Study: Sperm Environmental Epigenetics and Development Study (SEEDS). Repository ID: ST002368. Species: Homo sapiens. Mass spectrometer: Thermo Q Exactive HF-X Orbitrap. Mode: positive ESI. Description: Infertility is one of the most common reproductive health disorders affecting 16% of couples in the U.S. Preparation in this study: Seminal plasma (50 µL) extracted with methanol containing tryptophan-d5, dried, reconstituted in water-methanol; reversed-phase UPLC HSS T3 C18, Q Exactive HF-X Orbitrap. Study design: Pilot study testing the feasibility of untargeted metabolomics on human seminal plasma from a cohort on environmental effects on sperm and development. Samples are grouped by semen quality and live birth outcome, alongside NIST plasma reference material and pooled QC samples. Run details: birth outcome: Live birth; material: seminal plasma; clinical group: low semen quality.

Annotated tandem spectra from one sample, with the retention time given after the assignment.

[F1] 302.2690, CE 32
very strong (over 70%) | 88.0758 [C4H10NO+]
strong (30 to 70%) | 106.0865 [C4H12NO2+]; 241.2159 [C15H29O2+]; 302.2729 [precursor]
medium (10 to 30%) | 98.8610; 98.8776; 144.0395; 152.0029
Annotation: Likely formula C17H35NO3 ([M+H]+, ion C17H36NO3+). Class: Fatty Acyls. Estimated probability 0.96. Observed at 14.42 min.
Ranked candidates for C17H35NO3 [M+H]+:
- N,N-bis(2-hydroxyethyl)tridecanamide, CCCCCCCCCCCCC(=O)N(CCO)CCO (0.48)
- 2-(2-hydroxyethylamino)ethyl tridecanoate, CCCCCCCCCCCCC(=O)OCCNCCO (0.06)
- other (0.46)

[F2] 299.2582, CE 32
very strong (over 70%) | 71.0856 [C5H11+]; 81.0701 [C6H9+]; 83.0854 [C6H11+]; 95.0854 [C7H11+]; 97.1017 [C7H13+]; 245.2276 [C18H29+]
strong (30 to 70%) | 69.0703 [C5H9+]; 109.1015 [C8H13+]; 155.1423 [C10H19O+]; 263.2376 [C18H31O+]
Annotation: The ion is C18H35O3+. Estimated probability 1.00. Observed at 14.53 min.

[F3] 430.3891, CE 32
very strong (over 70%) | 311.2944 [C20H39O2+]
strong (30 to 70%) | 430.3896 [precursor]
weak (up to 10%) | 57.0702
Annotation: The ion is C25H52NO4+. Estimated probability 0.93. Observed at 14.79 min.

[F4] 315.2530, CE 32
very strong (over 70%) | 107.0494 [C7H7O+]; 141.1273 [C9H17O+]
strong (30 to 70%) | 57.0702 [C4H9+]; 71.0857 [C5H11+]; 79.0544 [C6H7+]; 121.1019 [C9H13+]; 143.0857 [C11H11+]; 279.2328 [C18H31O2+]; 297.1836; 301.0583
Annotation: The ion is C18H35O4+. Estimated probability 0.95. Observed at 14.25 min.

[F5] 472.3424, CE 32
very strong (over 70%) | 472.3445 [precursor]
strong (30 to 70%) | 85.0285 [C4H5O2+]
medium (10 to 30%) | 60.0809 [C3H10N+]; 67.0543 [C5H7+]; 93.0697 [C7H9+]; 105.0698 [C8H9+]; 119.0854 [C9H11+]
weak (up to 10%) | 79.0542 [C6H7+]; 81.0701 [C6H9+]; 95.0850 [C7H11+]
Annotation: The ion is C29H46NO4+. Class: Fatty Acyls. Estimated probability 1.00. Observed at 14.21 min.

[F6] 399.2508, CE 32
very strong (over 70%) | 199.0733 [C6H16O5P+]
strong (30 to 70%) | 57.0702 [C4H9+]; 101.0962 [C6H13O+]; 299.1618 [C12H28O6P+]
medium (10 to 30%) | 55.0546 [C4H7+]; 83.0857 [C6H11+]; 98.9845 [H4O4P+]; 143.0110 [C2H8O5P+]; 399.2525 [precursor]
weak (up to 10%) | 124.9994
Annotation: Best structure, with high confidence: Tri(butoxyethyl)phosphate, CCCCOCCOP(=O)(OCCOCCCC)OCCOCCCC (C18H39O7P, [M+H]+). Class: Organic phosphoric acids and derivatives. Estimated probability 0.97. Observed at 14.71 min.
Ranked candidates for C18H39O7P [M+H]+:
- Tri(butoxyethyl)phosphate, CCCCOCCOP(=O)(OCCOCCCC)OCCOCCCC (0.97)
- other (0.03)

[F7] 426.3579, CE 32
very strong (over 70%) | 85.0285 [C4H5O2+]; 426.3596 [precursor]
medium (10 to 30%) | 60.0809 [C3H10N+]
weak (up to 10%) | 69.0704; 144.1033; 302.7735
Annotation: CAR 18:1, C25H47NO4, [M+H]+; acylcarnitine by its class-specific fragments. Observed at 14.56 min.

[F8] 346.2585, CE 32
very strong (over 70%) | 118.0500 [C4H8NO3+]; 346.2594 [precursor]
medium (10 to 30%) | 72.0444 [C3H6NO+]; 90.0555 [C3H8NO2+]; 132.0662 [C5H10NO3+]; 297.9515; 300.2536 [C17H34NO3+]
weak (up to 10%) | 80.9474; 178.0718 [C6H12NO5+]; 203.8736
Annotation: Likely formula C18H35NO5 ([M+H]+, ion C18H36NO5+). Class: Carboxylic acids and derivatives. Estimated probability 0.99. Observed at 14.48 min.
Ranked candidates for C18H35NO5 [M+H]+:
- 2-[(3-dodecoxy-3-oxopropyl)amino]-3-hydroxypropanoic acid, CCCCCCCCCCCCOC(=O)CCNC(CO)C(=O)O (0.48)
- other (0.52)

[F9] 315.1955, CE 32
very strong (over 70%) | 187.1119 [C13H15O+]; 315.1986 [precursor]
weak (up to 10%) | 145.0664; 147.0823; 171.0818; 199.1121 [C14H15O+]; 213.1276 [C15H17O+]; 227.1455; 269.1916; 301.0631
Annotation: 1,4a-dimethyl-9-oxo-7-propan-2-yl-3,4,10,10a-tetrahydro-2H-phenanthrene-1-carboxylic acid, C20H26O3, [M+H]+, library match (level 2). SMILES CC(C)c1ccc2c(c1)C(=O)CC1C(C)(C(=O)O)CCCC21C. Belongs to Prenol lipids. Observed at 14.45 min.

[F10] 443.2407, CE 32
very strong (over 70%) | 443.2396 [precursor]
strong (30 to 70%) | 371.1831 [C20H28NaO5+]
medium (10 to 30%) | 259.0580 [C12H12NaO5+]; 301.1412 [C16H22NaO4+]
weak (up to 10%) | 80.9475; 171.0044; 189.0156 [C8H6NaO4+]; 331.1147 [C16H20NaO6+]
Annotation: Likely formula C24H36O6 ([M+Na]+, ion C24H36NaO6+). Class: Benzene and substituted derivatives. Estimated probability 0.93. Observed at 15.18 min.

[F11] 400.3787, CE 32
very strong (over 70%) | 311.2945 [C20H39O2+]
strong (30 to 70%) | 400.3786 [precursor]
Annotation: Likely formula C24H50NO3 ([M]+, ion C24H50NO3+). Estimated probability 0.83. Observed at 15.16 min.
Ranked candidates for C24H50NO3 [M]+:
- 2-hydroxyethyl-dimethyl-(2-octadecanoyloxyethyl)azanium, CCCCCCCCCCCCCCCCCC(=O)OCC[N+](C)(C)CCO (0.49)
- other (0.51)

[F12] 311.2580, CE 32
very strong (over 70%) | 57.0702 [C4H9+]; 95.0859 [C7H11+]; 279.2314 [C18H31O2+]
strong (30 to 70%) | 67.0545 [C5H7+]; 69.0702 [C5H9+]; 71.0856 [C5H11+]; 81.0702 [C6H9+]; 83.0851 [C6H11+]; 85.1015 [C6H13+]; 109.1018 [C8H13+]
Annotation: The ion is C19H35O3+. May be an in-source fragment. Estimated probability 1.00. Observed at 15.16 min.

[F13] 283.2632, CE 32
very strong (over 70%) | 283.2635 [precursor]
weak (up to 10%) | 57.0702 [C4H9+]; 69.0701 [C5H9+]; 71.0857 [C5H11+]; 73.0286 [C3H5O2+]; 81.0701 [C6H9+]; 83.0857 [C6H11+]; 85.1013 [C6H13+]; 95.0858 [C7H11+]; 97.1012 [C7H13+]
Annotation: The ion is C18H35O2+. Estimated probability 1.00. Observed at 14.32 min.

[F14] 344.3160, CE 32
very strong (over 70%) | 344.3175 [precursor]
medium (10 to 30%) | 74.0602 [C3H8NO+]; 134.0813 [C5H12NO3+]; 326.2174
weak (up to 10%) | 57.0702 [C4H9+]; 71.0857 [C5H11+]; 88.0758 [C4H10NO+]; 255.2311; 284.2946 [C18H38NO+]; 296.9540
Annotation: The ion is C20H42NO3+. Estimated probability 0.96. Observed at 14.91 min.

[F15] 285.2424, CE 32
very strong (over 70%) | 271.2268 [C16H31O3+]
strong (30 to 70%) | 95.0856 [C7H11+]
medium (10 to 30%) | 69.0700 [C5H9+]; 81.0700 [C6H9+]; 83.0856 [C6H11+]; 84.9598; 97.1010 [C7H13+]; 109.1012 [C8H13+]; 111.1169 [C8H15+]; 217.1943
Annotation: Likely formula C17H32O3 ([M+H]+, ion C17H33O3+). Estimated probability 0.90. Observed at 14.53 min.
Ranked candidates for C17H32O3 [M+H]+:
- methyl 12-oxohexadecanoate, CCCCC(=O)CCCCCCCCCCC(=O)OC (0.10)
- methyl 11-oxohexadecanoate, CCCCCC(=O)CCCCCCCCCC(=O)OC (0.03)
- other (0.87)

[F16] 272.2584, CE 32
very strong (over 70%) | 272.2581 [precursor]
strong (30 to 70%) | 62.0602 [C2H8NO+]; 220.8841; 244.2634 [C15H34NO+]
medium (10 to 30%) | 57.0703 [C4H9+]; 71.0860 [C5H11+]; 72.0443 [C3H6NO+]; 202.8728; 218.8669; 254.2461
Annotation: Level 3: NAE 14:0 | C16H33NO2 | [M+H]+. Observed at 15.18 min.

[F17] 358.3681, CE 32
very strong (over 70%) | 358.3681 [precursor]
weak (up to 10%) | 57.0701 [C4H9+]; 70.0654; 71.0852 [C5H11+]; 88.0757; 102.0909; 106.0864; 257.1447; 269.2473; 340.3609
Annotation: The ion is C22H48NO2+. Estimated probability 1.00. Observed at 14.61 min.

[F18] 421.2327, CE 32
very strong (over 70%) | 421.2325 [precursor]
medium (10 to 30%) | 146.9819 [C2H5NaO4P+]; 321.1440 [C12H27NaO6P+]
weak (up to 10%) | 141.0890 [C6H14NaO2+]; 203.0449 [C6H13NaO4P+]; 221.0550 [C6H15NaO5P+]
Annotation: Likely formula C18H39O7P ([M+Na]+, ion C18H39NaO7P+). Estimated probability 1.00. Observed at 14.71 min.
Ranked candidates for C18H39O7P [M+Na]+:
- Tri(butoxyethyl)phosphate, CCCCOCCOP(=O)(OCCOCCCC)OCCOCCCC (0.17)
- other (0.83)

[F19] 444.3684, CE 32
very strong (over 70%) | 85.0285 [C4H5O2+]; 444.3708 [precursor]
medium (10 to 30%) | 145.0499 [C6H9O4+]
weak (up to 10%) | 60.0811 [C3H10N+]; 80.9484; 91.0550 [C7H7+]; 378.0524; 412.2935
Annotation: Level 3: CAR 18:0;O | C25H49NO5 | [M+H]+. Only the carbons, unsaturation and extra oxygens of the chain are known. Observed at 14.59 min.

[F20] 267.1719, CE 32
very strong (over 70%) | 98.9843 [H4O4P+]
medium (10 to 30%) | 155.0470 [C4H12O4P+]
weak (up to 10%) | 106.9636; 211.1101 [C8H20O4P+]
Annotation: Best structure, with high confidence: Tributyl phosphate, CCCCOP(=O)(OCCCC)OCCCC (C12H27O4P, [M+H]+). Class: Organic phosphoric acids and derivatives. Estimated probability 0.90. Observed at 14.34 min.
Ranked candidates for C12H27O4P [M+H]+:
- Tributyl phosphate, CCCCOP(=O)(OCCCC)OCCCC (0.90)
- other (0.10)

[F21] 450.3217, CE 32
very strong (over 70%) | 414.3004 [C26H40NO3+]
medium (10 to 30%) | 76.0396 [C2H6NO2+]; 91.0543 [C7H7+]; 215.1805 [C16H23+]; 321.2585 [C24H33+]; 339.2694 [C24H35O+]
weak (up to 10%) | 107.0857 [C8H11+]; 135.1173 [C10H15+]; 159.1177 [C12H15+]; 211.1499
Annotation: Glycoursodeoxycholic acid, CC(CCC(=O)NCC(=O)O)C1CCC2C3C(O)CC4CC(O)CCC4(C)C3CCC12C or a close isomer (C26H43NO5, [M+H]+). Class: Steroids and steroid derivatives. Estimated probability 0.97. Observed at 14.32 min.
Ranked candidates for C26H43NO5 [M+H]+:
- glycodeoxycholic acid, CC(CCC(=O)NCC(=O)O)C1CCC2C3CCC4CC(O)CCC4(C)C3CC(O)C12C (0.30)
- Glycoursodeoxycholic acid, CC(CCC(=O)NCC(=O)O)C1CCC2C3C(O)CC4CC(O)CCC4(C)C3CCC12C (0.11)
- other (0.59)

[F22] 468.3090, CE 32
very strong (over 70%) | 104.1071 [C5H14NO+]; 184.0735 [C5H15NO4P+]
strong (30 to 70%) | 468.3100 [precursor]
medium (10 to 30%) | 86.0965 [C5H12N+]
weak (up to 10%) | 60.0810; 124.9998 [C2H6O4P+]; 450.2964
Annotation: lysophosphatidylcholine; LPC 14:0; C22H46NO7P; [M+H]+. Observed at 14.89 min.

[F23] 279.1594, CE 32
very strong (over 70%) | 149.0236 [C8H5O3+]
strong (30 to 70%) | 67.0543 [C5H7+]; 81.0700 [C6H9+]; 95.0856 [C7H11+]; 109.1015 [C8H13+]
medium (10 to 30%) | 123.1167 [C9H15+]; 137.1330 [C10H17+]; 235.0082
weak (up to 10%) | 151.1478 [C11H19+]; 217.0005
Annotation: Likely formula C16H22O4 ([M+H]+, ion C16H23O4+). Estimated probability 0.95. Observed at 14.82 min.

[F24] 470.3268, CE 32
very strong (over 70%) | 470.3273 [precursor]
strong (30 to 70%) | 85.0285 [C4H5O2+]
medium (10 to 30%) | 60.0810 [C3H10N+]; 91.0543 [C7H7+]; 105.0702 [C8H9+]
weak (up to 10%) | 67.0545 [C5H7+]; 79.0542 [C6H7+]; 81.0701 [C6H9+]; 93.0701 [C7H9+]; 131.0860 [C10H11+]
Annotation: The ion is C29H44NO4+. Class: Fatty Acyls. Estimated probability 0.99. Observed at 14.13 min.

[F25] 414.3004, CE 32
very strong (over 70%) | 414.3005 [precursor]
strong (30 to 70%) | 91.0544 [C7H7+]; 339.2688 [C24H35O+]
medium (10 to 30%) | 76.0395 [C2H6NO2+]; 107.0860 [C8H11+]; 135.1168 [C10H15+]; 147.1168 [C11H15+]; 158.0813 [C7H12NO3+]; 215.1800 [C16H23+]; 321.2578 [C24H33+]
Annotation: The ion is C26H40NO3+. Estimated probability 1.00. Observed at 14.31 min.

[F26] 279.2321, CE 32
very strong (over 70%) | 127.1120 [C8H15O+]; 279.2325 [precursor]
strong (30 to 70%) | 57.0702 [C4H9+]; 95.0856 [C7H11+]; 109.1013 [C8H13+]; 149.0234
medium (10 to 30%) | 67.0542 [C5H7+]; 81.0702 [C6H9+]; 135.1170 [C10H15+]; 261.2214 [C18H29O+]
Annotation: The ion is C18H31O2+. Estimated probability 1.00. Observed at 14.14 min.

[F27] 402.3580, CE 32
very strong (over 70%) | 283.2632 [C18H35O2+]
strong (30 to 70%) | 402.3583 [precursor]
Annotation: The ion is C23H48NO4+. Estimated probability 0.99. Observed at 14.24 min.

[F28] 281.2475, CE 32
very strong (over 70%) | 69.0701 [C5H9+]; 81.0700 [C6H9+]; 83.0856 [C6H11+]; 95.0857 [C7H11+]; 97.1015 [C7H13+]; 109.1014 [C8H13+]
strong (30 to 70%) | 57.0702 [C4H9+]; 71.0859 [C5H11+]; 245.2266 [C18H29+]; 263.2379 [C18H31O+]
Annotation: The ion is C18H33O2+. Estimated probability 1.00. Observed at 14.52 min.

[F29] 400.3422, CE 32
very strong (over 70%) | 85.0286 [C4H5O2+]; 400.3426 [precursor]
medium (10 to 30%) | 341.2685 [C20H37O4+]
weak (up to 10%) | 60.0811 [C3H10N+]; 144.1018 [C7H14NO2+]
Annotation: The ion is C23H46NO4+. Estimated probability 1.00. Observed at 14.37 min.
